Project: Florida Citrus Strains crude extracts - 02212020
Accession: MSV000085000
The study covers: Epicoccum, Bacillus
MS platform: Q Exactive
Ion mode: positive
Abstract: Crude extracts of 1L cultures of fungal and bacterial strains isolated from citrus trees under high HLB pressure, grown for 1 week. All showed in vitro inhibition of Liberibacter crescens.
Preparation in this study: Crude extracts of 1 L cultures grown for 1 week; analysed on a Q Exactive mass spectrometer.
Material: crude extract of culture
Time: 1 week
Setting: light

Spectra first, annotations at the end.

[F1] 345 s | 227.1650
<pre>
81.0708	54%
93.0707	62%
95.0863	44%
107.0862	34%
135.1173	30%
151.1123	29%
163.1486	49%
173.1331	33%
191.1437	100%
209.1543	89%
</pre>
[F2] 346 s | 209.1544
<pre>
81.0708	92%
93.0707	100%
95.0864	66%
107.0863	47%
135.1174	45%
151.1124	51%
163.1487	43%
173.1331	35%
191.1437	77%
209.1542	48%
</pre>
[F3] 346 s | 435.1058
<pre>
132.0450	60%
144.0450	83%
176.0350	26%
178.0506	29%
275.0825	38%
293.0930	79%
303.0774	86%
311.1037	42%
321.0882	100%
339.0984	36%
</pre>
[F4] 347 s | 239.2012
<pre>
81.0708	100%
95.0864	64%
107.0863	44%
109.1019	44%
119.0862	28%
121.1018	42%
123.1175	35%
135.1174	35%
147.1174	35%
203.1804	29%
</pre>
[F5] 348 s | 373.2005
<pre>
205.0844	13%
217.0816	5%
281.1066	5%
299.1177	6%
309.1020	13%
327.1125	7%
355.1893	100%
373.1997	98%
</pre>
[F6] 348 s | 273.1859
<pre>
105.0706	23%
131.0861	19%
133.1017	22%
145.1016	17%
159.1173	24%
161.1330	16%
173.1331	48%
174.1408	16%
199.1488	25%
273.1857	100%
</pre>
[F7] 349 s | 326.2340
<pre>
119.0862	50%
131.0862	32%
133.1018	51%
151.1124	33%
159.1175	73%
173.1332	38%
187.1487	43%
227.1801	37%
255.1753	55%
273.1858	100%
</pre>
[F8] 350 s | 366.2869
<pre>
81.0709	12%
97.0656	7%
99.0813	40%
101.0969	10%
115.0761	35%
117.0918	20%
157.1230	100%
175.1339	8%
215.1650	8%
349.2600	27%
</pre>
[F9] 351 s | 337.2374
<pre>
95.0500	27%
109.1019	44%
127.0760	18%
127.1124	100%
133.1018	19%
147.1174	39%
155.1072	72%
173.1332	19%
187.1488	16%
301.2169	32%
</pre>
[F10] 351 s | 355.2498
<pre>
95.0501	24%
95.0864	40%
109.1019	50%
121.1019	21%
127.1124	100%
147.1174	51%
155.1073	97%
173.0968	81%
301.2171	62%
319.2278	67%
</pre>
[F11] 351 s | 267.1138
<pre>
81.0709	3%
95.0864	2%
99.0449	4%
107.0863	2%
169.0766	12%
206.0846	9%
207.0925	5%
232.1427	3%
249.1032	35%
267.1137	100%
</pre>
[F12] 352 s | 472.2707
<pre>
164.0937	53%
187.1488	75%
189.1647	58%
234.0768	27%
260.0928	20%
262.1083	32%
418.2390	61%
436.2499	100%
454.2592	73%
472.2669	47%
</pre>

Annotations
F1 (227.1650): Ion formula C13H23O3+; adduct and structure open.
Peaks: 209.1543: C13H21O2+ (loss of H2O); 191.1437: C13H19O+ (loss of 2 H2O); 173.1331: C13H17+ (loss of 3 H2O); 163.1486: C12H19+ (loss of CH2O2 + H2O); 151.1123: C10H15O+ (loss of C3H8O2); 135.1173: C10H15+ (loss of C3H8O3); 107.0862: C8H11+; 95.0863: C7H11+; 93.0707: C7H9+; 81.0708: C6H9+
F2 (209.1544): Ion formula C13H21O2+; adduct and structure open.
Peaks: 209.1542: precursor; 191.1437: C13H19O+ (loss of H2O); 173.1331: C13H17+ (loss of 2 H2O); 163.1487: C12H19+ (loss of CH2O2); 151.1124: C10H15O+ (loss of C3H6O); 135.1174: C10H15+ (loss of C3H6O2); 107.0863: C8H11+; 95.0864: C7H11+; 93.0707: C7H9+; 81.0708: C6H9+
F3 (435.1058): C20H23N2O5S2+; most likely C20H22N2O5S2 as [M+H]+. No structure assigned.
Peaks: 339.0984: C18H15N2O5+ (loss of C2H8S2); 321.0882: C18H13N2O4+; 311.1037: C17H15N2O4+; 303.0774: C18H11N2O3+; 293.0930: C17H13N2O3+; 275.0825: C17H11N2O2+; 178.0506: C9H8NO3+; 176.0350: C9H6NO3+; 144.0450: C9H6NO+; 132.0450: C8H6NO+
F4 (239.2012): Ion formula C15H27O2+; adduct and structure open.
Peaks: 203.1804: C15H23+ (loss of 2 H2O); 135.1174: C10H15+; 123.1175: C9H15+; 121.1018: C9H13+; 119.0862: C9H11+; 109.1019: C8H13+; 107.0863: C8H11+; 95.0864: C7H11+; 81.0708: C6H9+
F5 (373.2005): C20H30NaO5+; most likely C20H30O5 as [M+Na]+. No structure assigned. Likely class: Prenol lipids.
Peaks: 373.1997: precursor; 355.1893: C20H28NaO4+ (loss of H2O); 205.0844: C10H14NaO3+
F6 (273.1859): Ion formula C18H25O2+; adduct and structure open. Possibly an in-source product of F7.
Peaks: 273.1857: precursor; 199.1488: C15H19+ (loss of C3H6O2); 174.1408: C13H18+•; 173.1331: C13H17+; 161.1330: C12H17+; 159.1173: C12H15+; 145.1016: C11H13+; 133.1017: C10H13+; 131.0861: C10H11+; 105.0706: C8H9+
F7 (326.2340): C18H32NO4+; most likely C18H28O4 as [M+NH4]+. No structure assigned.
Peaks: 273.1858: C18H25O2+ (loss of 2 H2O + NH3); 255.1753: C18H23O+ (loss of H9NO3); 227.1801: C17H23+ (loss of CH9NO4); 173.1332: C13H17+; 159.1175: C12H15+; 151.1124: C10H15O+; 133.1018: C10H13+; 131.0862: C10H11+; 119.0862: C9H11+
F8 (366.2869): C18H40NO6+; most likely C18H36O6 as [M+NH4]+. No structure assigned.
Possible structures for C18H36O6 [M+NH4]+ (probability): 0.17 C=CCOCC(C)OCC(C)OCC(C)OCC(C)OCC(C)O; 0.11 CC1COC(C)COC(C)COC(C)COC(C)COC(C)CO1; 0.07 1,5,9,13,17,21-hexaoxacyclotetracosane, C1COCCCOCCCOCCCOCCCOCCCOC1; 0.04 C=CCOC(C)COC(C)COC(C)COC(C)COC(C)CO; 0.61 something else
Peaks: 349.2600: C18H37O6+ (loss of NH3); 175.1339: C9H19O3+; 157.1230: C9H17O2+; 117.0918: C6H13O2+; 115.0761: C6H11O2+; 101.0969: C6H13O+; 99.0813: C6H11O+; 97.0656: C6H9O+; 81.0709: C6H9+
F9 (337.2374): Ion formula C20H33O4+; adduct and structure open.
Peaks: 301.2169: C20H29O2+ (loss of 2 H2O); 187.1488: C14H19+; 173.1332: C13H17+; 155.1072: C9H15O2+; 147.1174: C11H15+; 133.1018: C10H13+; 127.1124: C8H15O+; 127.0760: C7H11O2+; 109.1019: C8H13+; 95.0500: C6H7O+
F10 (355.2498): C20H35O5+; most likely C20H34O5 as [M+H]+. No structure assigned.
Peaks: 319.2278: C20H31O3+ (loss of 2 H2O); 301.2171: C20H29O2+ (loss of 3 H2O); 173.0968: C12H13O+; 155.1073: C9H15O2+; 147.1174: C11H15+; 127.1124: C8H15O+; 121.1019: C9H13+; 109.1019: C8H13+; 95.0864: C7H11+; 95.0501: C6H7O+
F11 (267.1138): C16H15N2O2+; most likely C16H14N2O2 as [M+H]+. No structure assigned.
Possible structures for C16H14N2O2 [M+H]+ (probability): 0.12 CC(=O)CCC(=O)c1nccc2c1[nH]c1ccccc12 (in silico); 0.88 something else
Peaks: 267.1137: precursor; 249.1032: C16H13N2O+ (loss of H2O); 207.0925: C14H11N2+ (loss of C2H4O2); 206.0846: C14H10N2+•; 169.0766: C11H9N2+ (loss of C5H6O2); 107.0863: C8H11+; 99.0449: C5H7O2+; 81.0709: C6H9+
F12 (472.2707): Ion formula C27H38NO6+; adduct and structure open.
Peaks: 472.2669: precursor; 436.2499: C27H34NO4+ (loss of 2 H2O); 418.2390: C27H32NO3+ (loss of 3 H2O); 262.1083: C14H16NO4+; 260.0928: C14H14NO4+; 234.0768: C12H12NO4+; 189.1647: C14H21+; 187.1488: C14H19+
